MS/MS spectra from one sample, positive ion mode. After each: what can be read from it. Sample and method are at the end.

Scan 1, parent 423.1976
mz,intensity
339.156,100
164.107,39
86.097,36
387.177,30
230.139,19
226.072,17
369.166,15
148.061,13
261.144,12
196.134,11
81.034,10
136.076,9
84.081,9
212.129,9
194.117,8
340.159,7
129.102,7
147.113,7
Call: Ion C17H31N2O10+, likely [M+H]+ of C17H30N2O10; structure open. Elutes at 0.4 min.
Chance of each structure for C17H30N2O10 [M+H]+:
- N-Fructosyl isoleucylglutamate, CCC(C)C(NCC1(O)OCC(O)C(O)C1O)C(=O)NC(CCC(=O)O)C(=O)O 14%
- CC(C)CC(NCC(=O)C(O)C(O)C(O)CO)C(=O)NC(CCC(=O)O)C(=O)O (in silico) 10%
- none of these 76%
Fragment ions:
- 81.034 = C5H5O+
- 84.081 = C5H10N+
- 86.097 = C5H12N+
- 129.102 = C6H13N2O+
- 136.076 = C8H10NO+
- 147.113 = C6H15N2O2+
- 148.061 = C5H10NO4+
- 164.107 = C10H14NO+
- 194.117 = C11H16NO2+
- 196.134 = C11H18NO2+
- 212.129 = C11H18NO3+
- 226.072 = C10H12NO5+
- 230.139 = C11H20NO4+
- 261.144 = C11H21N2O5+
- 339.156 = C16H23N2O6+ (CH8O4 lost)
- 369.166 = C17H25N2O7+ (3 H2O lost)
- 387.177 = C17H27N2O8+ (2 H2O lost)

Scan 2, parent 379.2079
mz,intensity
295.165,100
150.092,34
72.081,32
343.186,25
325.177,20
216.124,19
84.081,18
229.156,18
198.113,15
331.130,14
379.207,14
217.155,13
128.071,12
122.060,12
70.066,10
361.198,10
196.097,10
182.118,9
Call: Ion C16H31N2O8+, likely [M+H]+ of C16H30N2O8; structure open. Elutes at 0.4 min.
Chance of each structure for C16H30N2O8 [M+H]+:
- CC(C)C(NC(=O)C(NCC(=O)C(O)C(O)C(O)CO)C(C)C)C(=O)O (in silico) 12%
- CC(C)C(NC(=O)C(NCC1(O)OC(CO)C(O)C1O)C(C)C)C(=O)O (in silico) 4%
- none of these 84%
Fragment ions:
- 70.066 = C4H8N+
- 72.081 = C4H10N+
- 84.081 = C5H10N+
- 122.060 = C7H8NO+
- 128.071 = C6H10NO2+
- 150.092 = C9H12NO+
- 182.118 = C10H16NO2+
- 196.097 = C10H14NO3+
- 198.113 = C10H16NO3+
- 216.124 = C10H18NO4+
- 217.155 = C10H21N2O3+
- 229.156 = C11H21N2O3+
- 295.165 = C15H23N2O4+ (CH8O4 lost)
- 325.177 = C16H25N2O5+ (3 H2O lost)
- 343.186 = C16H27N2O6+ (2 H2O lost)
- 361.198 = C16H29N2O7+ (H2O lost)
- 379.207 = precursor

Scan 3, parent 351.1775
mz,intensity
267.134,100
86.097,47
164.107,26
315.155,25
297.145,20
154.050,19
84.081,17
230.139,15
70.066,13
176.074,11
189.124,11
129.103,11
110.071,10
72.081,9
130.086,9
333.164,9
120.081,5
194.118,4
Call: Ion C14H27N2O8+, likely [M+H]+ of C14H26N2O8; structure open. Elutes at 0.4 min.
Chance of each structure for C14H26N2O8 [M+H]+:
- CC(C)CC(NCC(=O)C(O)C(O)C(O)CO)C(=O)NCC(=O)O (in silico) 10%
- CC(C)CC(NC(C=O)C(O)C(O)C(O)CO)C(=O)NCC(=O)O (in silico) 3%
- none of these 87%
Fragment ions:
- 70.066 = C4H8N+
- 72.081 = C4H10N+
- 84.081 = C5H10N+
- 86.097 = C5H12N+
- 120.081 = C8H10N+
- 129.103 = C6H13N2O+
- 130.086 = C6H12NO2+
- 154.050 = C7H8NO3+
- 164.107 = C10H14NO+
- 189.124 = C8H17N2O3+
- 194.118 = C11H16NO2+
- 230.139 = C11H20NO4+
- 267.134 = C13H19N2O4+ (CH8O4 lost)
- 297.145 = C14H21N2O5+ (3 H2O lost)
- 315.155 = C14H23N2O6+ (2 H2O lost)

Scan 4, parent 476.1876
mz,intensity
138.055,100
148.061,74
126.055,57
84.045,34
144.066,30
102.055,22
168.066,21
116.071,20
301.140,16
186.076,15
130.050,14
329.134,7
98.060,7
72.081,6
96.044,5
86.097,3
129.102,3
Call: C19H29N3O11, [M+H]+: (anNAM)-Ae or an isomer (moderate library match). CC(=O)NC1C2OCC(O2)C(O)C1OC(C)C(=O)NC(C)C(=O)NC(CCC(=O)O)C(=O)O. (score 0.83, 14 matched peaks). Elutes at 0.4 min.
Fragment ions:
- 98.060 = C5H8NO+
- 102.055 = C4H8NO2+
- 116.071 = C5H10NO2+
- 126.055 = C6H8NO2+
- 129.102 = C6H13N2O+
- 130.050 = C5H8NO3+
- 138.055 = C7H8NO2+
- 144.066 = C6H10NO3+
- 148.061 = C5H10NO4+
- 168.066 = C8H10NO3+
- 186.076 = C8H12NO4+
- 301.140 = C13H21N2O6+
- 329.134 = C14H21N2O7+

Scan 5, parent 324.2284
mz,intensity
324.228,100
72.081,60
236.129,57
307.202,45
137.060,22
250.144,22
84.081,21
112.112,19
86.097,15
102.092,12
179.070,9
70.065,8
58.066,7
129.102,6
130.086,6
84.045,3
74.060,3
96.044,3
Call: Ion C17H30N3O3+, likely [M+H]+ of C17H29N3O3; structure open. Elutes at 0.4 min.
Chance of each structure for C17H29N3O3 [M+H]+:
- COc1cc(CCC(=O)NCCCCNCCCN)ccc1O (in silico) 8%
- COc1cc(CCC(=O)NCCCNCCCCN)ccc1O (in silico) 6%
- COc1ccc(CCC(=O)NCCCNCCCCN)cc1O (in silico) 3%
- none of these 83%
Fragment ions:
- 58.066 = C3H8N+
- 70.065 = C4H8N+
- 72.081 = C4H10N+
- 74.060 = C3H8NO+
- 84.045 = C4H6NO+
- 84.081 = C5H10N+
- 86.097 = C5H12N+
- 96.044 = C5H6NO+
- 102.092 = C5H12NO+
- 112.112 = C7H14N+
- 129.102 = C6H13N2O+
- 130.086 = C6H12NO2+
- 137.060 = C8H9O2+
- 179.070 = C10H11O3+
- 236.129 = C13H18NO3+ (C4H12N2 lost)
- 250.144 = C14H20NO3+ (C3H10N2 lost)
- 307.202 = C17H27N2O3+ (NH3 lost)
- 324.228 = precursor

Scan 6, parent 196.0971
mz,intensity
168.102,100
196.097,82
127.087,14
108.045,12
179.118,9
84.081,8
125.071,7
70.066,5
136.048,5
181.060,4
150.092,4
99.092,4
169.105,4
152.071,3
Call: Ion C10H14NO3+, likely [M+H]+ of C10H13NO3; structure open. Elutes at 0.5 min.
Chance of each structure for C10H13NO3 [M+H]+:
- 5-(1-hydroxybutyl)pyridine-2-carboxylic acid, CCCC(O)c1ccc(C(=O)O)nc1 16%
- 5-(2-hydroxybutyl)pyridine-2-carboxylic acid, CCC(O)Cc1ccc(C(=O)O)nc1 7%
- none of these 77%
Fragment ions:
- 70.066 = C4H8N+
- 84.081 = C5H10N+
- 108.045 = C6H6NO+ (C4H8O2 lost)
- 150.092 = C9H12NO+ (CH2O2 lost)
- 168.102 = C9H14NO2+ (CO lost)
- 196.097 = precursor

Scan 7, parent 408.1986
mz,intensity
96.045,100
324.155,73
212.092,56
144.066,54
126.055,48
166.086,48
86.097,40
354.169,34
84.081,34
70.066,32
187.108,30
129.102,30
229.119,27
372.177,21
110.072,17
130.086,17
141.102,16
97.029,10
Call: Ion C16H30N3O9+, likely [M+H]+ of C16H29N3O9; structure open. Elutes at 0.5 min.
Fragment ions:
- 70.066 = C4H8N+
- 84.081 = C5H10N+
- 86.097 = C5H12N+
- 96.045 = C5H6NO+
- 97.029 = C5H5O2+
- 110.072 = C5H8N3+
- 126.055 = C6H8NO2+
- 129.102 = C6H13N2O+
- 130.086 = C6H12NO2+
- 141.102 = C7H13N2O+
- 144.066 = C6H10NO3+
- 166.086 = C9H12NO2+
- 187.108 = C8H15N2O3+
- 212.092 = C10H14NO4+
- 229.119 = C10H17N2O4+
- 324.155 = C15H22N3O5+ (CH8O4 lost)
- 372.177 = C16H26N3O7+ (2 H2O lost)

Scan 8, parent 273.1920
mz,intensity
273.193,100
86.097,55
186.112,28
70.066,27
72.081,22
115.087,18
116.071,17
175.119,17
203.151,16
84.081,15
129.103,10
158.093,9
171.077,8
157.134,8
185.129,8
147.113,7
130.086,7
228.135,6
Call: Ion C12H25N4O3+, likely [M+H]+ of C12H24N4O3; structure open. Elutes at 0.6 min.
Chance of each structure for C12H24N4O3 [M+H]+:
- CCCC(=O)NC(CCCNC(=N)N(C)C)C(=O)O (in silico) 6%
- CCCC(=O)NC(CCCNC(=NC)NC)C(=O)O 5%
- none of these 89%
Fragment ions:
- 70.066 = C4H8N+
- 72.081 = C4H10N+
- 84.081 = C5H10N+
- 86.097 = C5H12N+
- 115.087 = C5H11N2O+
- 116.071 = C5H10NO2+
- 129.103 = C6H13N2O+
- 130.086 = C6H12NO2+
- 147.113 = C6H15N2O2+
- 157.134 = C8H17N2O+
- 158.093 = C6H12N3O2+
- 171.077 = C7H11N2O3+
- 175.119 = C6H15N4O2+ (C6H10O lost)
- 185.129 = C9H17N2O2+ (C3H8N2O lost)
- 186.112 = C9H16NO3+ (C3H9N3 lost)
- 203.151 = C8H19N4O2+ (C4H6O lost)
- 228.135 = C10H18N3O3+ (C2H7N lost)
- 273.193 = precursor

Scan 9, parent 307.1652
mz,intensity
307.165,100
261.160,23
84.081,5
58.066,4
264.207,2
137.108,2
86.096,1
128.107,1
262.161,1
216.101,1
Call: Ion formula C16H23N2O4+; adduct and structure open. Elutes at 0.6 min.
Fragment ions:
- 58.066 = C3H8N+
- 84.081 = C5H10N+
- 86.096 = C5H12N+
- 137.108 = C8H13N2+
- 261.160 = C15H21N2O2+ (CH2O2 lost)
- 307.165 = precursor

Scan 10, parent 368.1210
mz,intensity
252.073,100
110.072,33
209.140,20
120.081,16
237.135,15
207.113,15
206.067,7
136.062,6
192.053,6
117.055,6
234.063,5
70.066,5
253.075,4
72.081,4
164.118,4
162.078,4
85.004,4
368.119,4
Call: Ion C14H18N5O7+, likely [M+H]+ of C14H17N5O7; structure open. Elutes at 0.6 min.
Chance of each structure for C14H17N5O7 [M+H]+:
- O=C(O)CC(Nc1ncnc2c1ncn2C1CC(O)C(CO)O1)C(=O)O (in silico) 22%
- none of these 78%
Fragment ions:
- 70.066 = C4H8N+
- 110.072 = C5H8N3+
- 117.055 = C5H9O3+
- 120.081 = C8H10N+
- 136.062 = C5H6N5+
- 192.053 = C7H6N5O2+
- 206.067 = C8H8N5O2+
- 207.113 = C11H15N2O2+
- 234.063 = C9H8N5O3+
- 237.135 = C11H17N4O2+
- 252.073 = C9H10N5O4+
- 368.119 = precursor

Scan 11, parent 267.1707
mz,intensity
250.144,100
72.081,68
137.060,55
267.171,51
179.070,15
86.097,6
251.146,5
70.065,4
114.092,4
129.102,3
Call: Ion C14H23N2O3+, likely [M+H]+ of C14H22N2O3; structure open. Elutes at 0.7 min.
Chance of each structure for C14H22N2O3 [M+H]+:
- COc1cc(CCC(=O)NCCCCN)ccc1O 53%
- none of these 47%
Fragment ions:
- 70.065 = C4H8N+
- 72.081 = C4H10N+
- 86.097 = C5H12N+
- 137.060 = C8H9O2+
- 179.070 = C10H11O3+ (C4H12N2 lost)
- 250.144 = C14H20NO3+ (NH3 lost)
- 267.171 = precursor

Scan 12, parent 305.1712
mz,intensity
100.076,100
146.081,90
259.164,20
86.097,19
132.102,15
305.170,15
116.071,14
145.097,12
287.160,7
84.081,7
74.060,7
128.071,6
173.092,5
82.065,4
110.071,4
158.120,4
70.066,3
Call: Ion C13H25N2O6+, likely [M+H]+ of C13H24N2O6; structure open. Elutes at 0.9 min.
Chance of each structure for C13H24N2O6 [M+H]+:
- CCC(C)C(NC(=O)C(NC(C)C(=O)O)C(C)O)C(=O)O (in silico) 5%
- CCC(C)C(NC(=O)C(C)NC(C(=O)O)C(C)O)C(=O)O (in silico) 5%
- none of these 90%
Fragment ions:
- 74.060 = C3H8NO+
- 84.081 = C5H10N+
- 86.097 = C5H12N+
- 100.076 = C5H10NO+
- 116.071 = C5H10NO2+
- 128.071 = C6H10NO2+
- 132.102 = C6H14NO2+
- 145.097 = C6H13N2O2+
- 146.081 = C6H12NO3+
- 173.092 = C7H13N2O3+
- 287.160 = C13H23N2O5+ (H2O lost)
- 305.170 = precursor

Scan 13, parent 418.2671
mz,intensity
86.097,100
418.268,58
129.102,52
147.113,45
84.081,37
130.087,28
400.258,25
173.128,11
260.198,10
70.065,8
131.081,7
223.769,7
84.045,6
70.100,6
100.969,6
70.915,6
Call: Ion C18H36N5O6+, likely [M+H]+ of C18H35N5O6; structure open. Elutes at 1.0 min.
Fragment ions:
- 70.065 = C4H8N+
- 84.045 = C4H6NO+
- 84.081 = C5H10N+
- 86.097 = C5H12N+
- 129.102 = C6H13N2O+
- 130.087 = C6H12NO2+
- 131.081 = C5H11N2O2+
- 147.113 = C6H15N2O2+
- 173.128 = C8H17N2O2+
- 260.198 = C12H26N3O3+
- 400.258 = C18H34N5O5+ (H2O lost)
- 418.268 = precursor

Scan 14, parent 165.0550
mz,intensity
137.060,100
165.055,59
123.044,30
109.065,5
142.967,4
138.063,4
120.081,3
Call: Ion formula C9H9O3+; adduct and structure open. Elutes at 1.1 min.
Fragment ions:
- 109.065 = C7H9O+ (C2O2 lost)
- 123.044 = C7H7O2+ (C2H2O lost)
- 137.060 = C8H9O2+ (CO lost)
- 165.055 = precursor

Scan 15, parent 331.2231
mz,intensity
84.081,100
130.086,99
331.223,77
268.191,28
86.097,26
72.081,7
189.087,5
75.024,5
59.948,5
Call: Ion C16H31N2O5+, likely [M+H]+ of C16H30N2O5; structure open. Elutes at 1.2 min.
Chance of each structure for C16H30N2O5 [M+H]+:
- NC(CCCCNC(=O)CCCCCCCCC(=O)O)C(=O)O (in silico) 12%
- NCCCCC(NC(=O)CCCCCCCCC(=O)O)C(=O)O (in silico) 7%
- none of these 81%
Fragment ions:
- 72.081 = C4H10N+
- 84.081 = C5H10N+
- 86.097 = C5H12N+
- 130.086 = C6H12NO2+
- 189.087 = C7H13N2O4+
- 268.191 = C15H26NO3+ (CH5NO2 lost)
- 331.223 = precursor

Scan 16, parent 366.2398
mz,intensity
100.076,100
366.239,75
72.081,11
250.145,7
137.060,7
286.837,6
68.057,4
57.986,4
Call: Ion C19H32N3O4+, likely [M+H]+ of C19H31N3O4; structure open. Likely class: Phenols. Elutes at 1.5 min.
Chance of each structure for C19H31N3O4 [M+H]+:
- COc1cc(CCC(=O)NCCCCNCCCNC(C)=O)ccc1O (in silico) 19%
- none of these 81%
Fragment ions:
- 72.081 = C4H10N+
- 100.076 = C5H10NO+
- 137.060 = C8H9O2+
- 366.239 = precursor

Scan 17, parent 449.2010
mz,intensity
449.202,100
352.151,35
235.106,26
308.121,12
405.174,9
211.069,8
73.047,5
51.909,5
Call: Ion C19H30N4NaO7+, likely [M+Na]+ of C19H30N4O7; structure open. Elutes at 1.6 min.
Fragment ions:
- 235.106 = C10H16N2NaO3+
- 308.121 = C12H19N3NaO5+
- 352.151 = C16H22N3O6+ (C3H8NNaO lost)
- 405.174 = C17H26N4NaO6+ (C2H4O lost)
- 449.202 = precursor

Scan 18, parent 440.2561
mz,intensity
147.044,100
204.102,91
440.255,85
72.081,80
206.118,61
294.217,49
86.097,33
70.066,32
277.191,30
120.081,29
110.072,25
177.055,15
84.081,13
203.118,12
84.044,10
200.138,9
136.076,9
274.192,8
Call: Ion C25H34N3O4+, likely [M+H]+ of C25H33N3O4; structure open. Elutes at 2.1 min.
Chance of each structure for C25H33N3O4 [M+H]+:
- O=C(C=Cc1ccc(O)cc1)NCCCCNCCCNC(=O)CCc1ccc(O)cc1 (in silico) 14%
- none of these 86%
Fragment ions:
- 70.066 = C4H8N+
- 72.081 = C4H10N+
- 84.044 = C4H6NO+
- 84.081 = C5H10N+
- 86.097 = C5H12N+
- 110.072 = C5H8N3+
- 120.081 = C8H10N+
- 136.076 = C8H10NO+
- 147.044 = C9H7O2+
- 177.055 = C10H9O3+
- 203.118 = C12H15N2O+
- 204.102 = C12H14NO2+
- 206.118 = C12H16NO2+
- 274.192 = C16H24N3O+
- 277.191 = C16H25N2O2+
- 294.217 = C16H28N3O2+
- 440.255 = precursor

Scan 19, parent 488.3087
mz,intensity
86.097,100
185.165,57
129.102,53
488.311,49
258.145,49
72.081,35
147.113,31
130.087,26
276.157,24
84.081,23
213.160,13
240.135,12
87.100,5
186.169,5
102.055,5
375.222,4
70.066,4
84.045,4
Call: Ion C22H42N5O7+, likely [M+H]+ of C22H41N5O7; structure open. Elutes at 2.2 min.
Chance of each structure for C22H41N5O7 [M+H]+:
- CC(C)CC(N)C(=O)NC(C(=O)NC(CCC(=O)O)C(=O)NC(CCCCN)C(=O)O)C(C)C (in silico) 8%
- CCC(C)C(N)C(=O)NC(C(=O)NC(CCC(=O)O)C(=O)NC(CCCCN)C(=O)O)C(C)C (in silico) 4%
- none of these 88%
Fragment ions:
- 70.066 = C4H8N+
- 72.081 = C4H10N+
- 84.081 = C5H10N+
- 86.097 = C5H12N+
- 102.055 = C4H8NO2+
- 129.102 = C6H13N2O+
- 130.087 = C6H12NO2+
- 147.113 = C6H15N2O2+
- 185.165 = C10H21N2O+
- 213.160 = C11H21N2O2+
- 240.135 = C11H18N3O3+
- 258.145 = C11H20N3O4+
- 276.157 = C11H22N3O5+
- 488.311 = precursor

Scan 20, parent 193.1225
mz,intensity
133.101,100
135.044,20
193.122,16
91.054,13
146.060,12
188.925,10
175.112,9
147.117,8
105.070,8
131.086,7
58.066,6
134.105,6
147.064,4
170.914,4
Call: Ion formula C12H17O2+; adduct and structure open. Elutes at 2.3 min.
Chance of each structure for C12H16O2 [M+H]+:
- CC(=O)OC1CC2CC1C1CC=CC21 22%
- C=C(C)C1C=CC2(C)OC(=O)CC2C1 6%
- none of these 72%
Fragment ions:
- 91.054 = C7H7+
- 105.070 = C8H9+ (C4H8O2 lost)
- 131.086 = C10H11+ (C2H6O2 lost)
- 133.101 = C10H13+ (C2H4O2 lost)
- 135.044 = C8H7O2+ (C4H10 lost)
- 147.117 = C11H15+ (CH2O2 lost)
- 175.112 = C12H15O+ (H2O lost)
- 193.122 = precursor

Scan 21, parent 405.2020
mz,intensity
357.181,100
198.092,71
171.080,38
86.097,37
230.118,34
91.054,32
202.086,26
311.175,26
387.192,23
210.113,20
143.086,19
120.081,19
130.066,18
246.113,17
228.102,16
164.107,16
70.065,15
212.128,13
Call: Ion formula C21H29N2O6+; adduct and structure open. Elutes at 2.3 min.
Fragment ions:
- 70.065 = C4H8N+
- 86.097 = C5H12N+
- 91.054 = C7H7+
- 120.081 = C8H10N+
- 130.066 = C9H8N+
- 143.086 = C11H11+
- 164.107 = C10H14NO+
- 171.080 = C12H11O+
- 198.092 = C13H12NO+
- 202.086 = C12H12NO2+
- 210.113 = C11H16NO3+
- 212.128 = C11H18NO3+
- 228.102 = C14H14NO2+
- 230.118 = C14H16NO2+
- 246.113 = C14H16NO3+
- 311.175 = C19H23N2O2+ (C2H6O4 lost)
- 357.181 = C20H25N2O4+ (CH4O2 lost)
- 387.192 = C21H27N2O5+ (H2O lost)

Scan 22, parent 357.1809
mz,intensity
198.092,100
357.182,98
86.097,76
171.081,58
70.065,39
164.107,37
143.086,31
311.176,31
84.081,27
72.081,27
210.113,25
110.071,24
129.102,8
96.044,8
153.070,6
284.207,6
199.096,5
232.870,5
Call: Ion formula probably C20H25N2O4+. Elutes at 2.4 min.
Fragment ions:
- 70.065 = C4H8N+
- 72.081 = C4H10N+
- 84.081 = C5H10N+
- 86.097 = C5H12N+
- 96.044 = C5H6NO+
- 129.102 = C6H13N2O+
- 143.086 = C11H11+
- 153.070 = C12H9+
- 164.107 = C10H14NO+
- 171.081 = C12H11O+
- 198.092 = C13H12NO+
- 210.113 = C11H16NO3+
- 311.176 = C19H23N2O2+ (CH2O2 lost)
- 357.182 = precursor

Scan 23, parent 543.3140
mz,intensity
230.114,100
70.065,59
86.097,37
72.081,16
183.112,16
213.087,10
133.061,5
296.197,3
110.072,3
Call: Ion C24H43N6O8+, likely [M+H]+ of C24H42N6O8; structure open. Elutes at 2.4 min.
Fragment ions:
- 70.065 = C4H8N+
- 72.081 = C4H10N+
- 86.097 = C5H12N+
- 133.061 = C4H9N2O3+
- 183.112 = C9H15N2O2+
- 213.087 = C9H13N2O4+
- 230.114 = C9H16N3O4+

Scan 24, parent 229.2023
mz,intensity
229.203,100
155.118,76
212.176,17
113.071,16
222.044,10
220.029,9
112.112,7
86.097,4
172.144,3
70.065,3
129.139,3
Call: Ion C11H25N4O+, likely [M+H]+ of C11H24N4O; structure open. Elutes at 2.4 min.
Chance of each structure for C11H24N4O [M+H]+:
- NCCCNCCCCN1CCCNC1=O (in silico) 15%
- N-(3-aminopropyl)-N'-(3-isocyanatopropyl)butane-1,4-diamine, NCCCNCCCCNCCCN=C=O 3%
- none of these 82%
Fragment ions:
- 86.097 = C5H12N+
- 112.112 = C7H14N+
- 113.071 = C5H9N2O+
- 155.118 = C8H15N2O+ (C3H10N2 lost)
- 172.144 = C8H18N3O+ (C3H7N lost)
- 212.176 = C11H22N3O+ (NH3 lost)
- 229.203 = precursor

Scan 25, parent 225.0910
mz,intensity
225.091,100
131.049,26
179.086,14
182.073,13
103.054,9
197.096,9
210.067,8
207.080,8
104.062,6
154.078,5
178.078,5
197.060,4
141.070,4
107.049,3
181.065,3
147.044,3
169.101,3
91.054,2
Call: Ion formula C15H13O2+; adduct and structure open. Elutes at 2.4 min.
Fragment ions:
- 91.054 = C7H7+
- 103.054 = C8H7+
- 104.062 = C8H8+•
- 107.049 = C7H7O+
- 131.049 = C9H7O+ (C6H6O lost)
- 141.070 = C11H9+ (C4H4O2 lost)
- 147.044 = C9H7O2+ (C6H6 lost)
- 154.078 = C12H10+•
- 169.101 = C13H13+ (C2O2 lost)
- 178.078 = C14H10+•
- 179.086 = C14H11+ (CH2O2 lost)
- 181.065 = C13H9O+ (C2H4O lost)
- 182.073 = C13H10O+•
- 197.060 = C13H9O2+ (C2H4 lost)
- 197.096 = C14H13O+ (CO lost)
- 207.080 = C15H11O+ (H2O lost)
- 210.067 = C14H10O2+•
- 225.091 = precursor

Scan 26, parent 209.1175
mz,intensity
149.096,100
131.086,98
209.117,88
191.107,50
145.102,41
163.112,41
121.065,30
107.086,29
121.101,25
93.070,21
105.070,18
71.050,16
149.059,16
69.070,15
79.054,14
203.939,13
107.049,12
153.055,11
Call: Ion formula C12H17O3+; adduct and structure open. Elutes at 2.5 min.
Fragment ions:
- 69.070 = C5H9+
- 71.050 = C4H7O+
- 79.054 = C6H7+
- 93.070 = C7H9+
- 105.070 = C8H9+
- 107.049 = C7H7O+
- 107.086 = C8H11+
- 121.065 = C8H9O+ (C4H8O2 lost)
- 121.101 = C9H13+ (C3H4O3 lost)
- 131.086 = C10H11+ (C2H6O3 lost)
- 145.102 = C11H13+ (CH2O2 + H2O lost)
- 149.059 = C9H9O2+ (C3H8O lost)
- 149.096 = C10H13O+ (C2H4O2 lost)
- 153.055 = C8H9O3+ (C4H8 lost)
- 163.112 = C11H15O+ (CH2O2 lost)
- 191.107 = C12H15O2+ (H2O lost)
- 209.117 = precursor

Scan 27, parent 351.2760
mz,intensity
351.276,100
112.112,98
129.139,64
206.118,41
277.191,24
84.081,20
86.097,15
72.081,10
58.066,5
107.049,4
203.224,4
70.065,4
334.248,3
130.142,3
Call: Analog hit: FA 8:2;O amide of spermine | [M+H-H2O]+ | delta +27.9949 | +CO. That gives C19H35N4O2+. The scaffold is a hypothesis. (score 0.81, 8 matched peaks). Elutes at 2.5 min.
Fragment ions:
- 58.066 = C3H8N+
- 72.081 = C4H10N+
- 84.081 = C5H10N+
- 112.112 = C7H14N+
- 129.139 = C7H17N2+
- 206.118 = C12H16NO2+
- 277.191 = C16H25N2O2+ (C3H10N2 lost)
- 351.276 = precursor

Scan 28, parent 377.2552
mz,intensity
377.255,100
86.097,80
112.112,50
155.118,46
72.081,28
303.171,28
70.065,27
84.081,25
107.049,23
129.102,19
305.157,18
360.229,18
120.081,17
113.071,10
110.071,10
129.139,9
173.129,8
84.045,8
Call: Ion formula probably C20H33N4O3+. Elutes at 2.5 min.
Fragment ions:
- 70.065 = C4H8N+
- 72.081 = C4H10N+
- 84.045 = C4H6NO+
- 84.081 = C5H10N+
- 86.097 = C5H12N+
- 107.049 = C7H7O+
- 110.071 = C5H8N3+
- 112.112 = C7H14N+
- 113.071 = C5H9N2O+
- 120.081 = C8H10N+
- 129.102 = C6H13N2O+
- 129.139 = C7H17N2+
- 155.118 = C8H15N2O+
- 173.129 = C8H17N2O2+
- 303.171 = C17H23N2O3+ (C3H10N2 lost)
- 360.229 = C20H30N3O3+ (NH3 lost)
- 377.255 = precursor

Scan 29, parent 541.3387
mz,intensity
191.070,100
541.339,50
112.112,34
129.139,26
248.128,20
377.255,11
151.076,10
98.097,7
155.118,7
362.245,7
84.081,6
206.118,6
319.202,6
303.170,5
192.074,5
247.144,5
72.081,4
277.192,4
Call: Ion C30H45N4O5+, likely [M+H]+ of C30H44N4O5; structure open. Elutes at 2.5 min.
Fragment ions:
- 84.081 = C5H10N+
- 98.097 = C6H12N+
- 112.112 = C7H14N+
- 129.139 = C7H17N2+
- 151.076 = C9H11O2+
- 155.118 = C8H15N2O+
- 191.070 = C11H11O3+
- 206.118 = C12H16NO2+
- 247.144 = C14H19N2O2+
- 248.128 = C14H18NO3+
- 303.170 = C17H23N2O3+
- 319.202 = C18H27N2O3+
- 362.245 = C20H32N3O3+
- 377.255 = C20H33N4O3+
- 541.339 = precursor

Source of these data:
Species: Mus musculus
Acquired on: Q Exactive
Study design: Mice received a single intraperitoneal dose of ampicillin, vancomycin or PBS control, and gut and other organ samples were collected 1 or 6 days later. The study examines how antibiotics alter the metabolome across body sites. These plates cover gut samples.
Extract: methanol-water (1:1)
Method: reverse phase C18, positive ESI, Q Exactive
Dataset: ABX 3D Mouse Plates 1-16
Keywords: 3DMouse
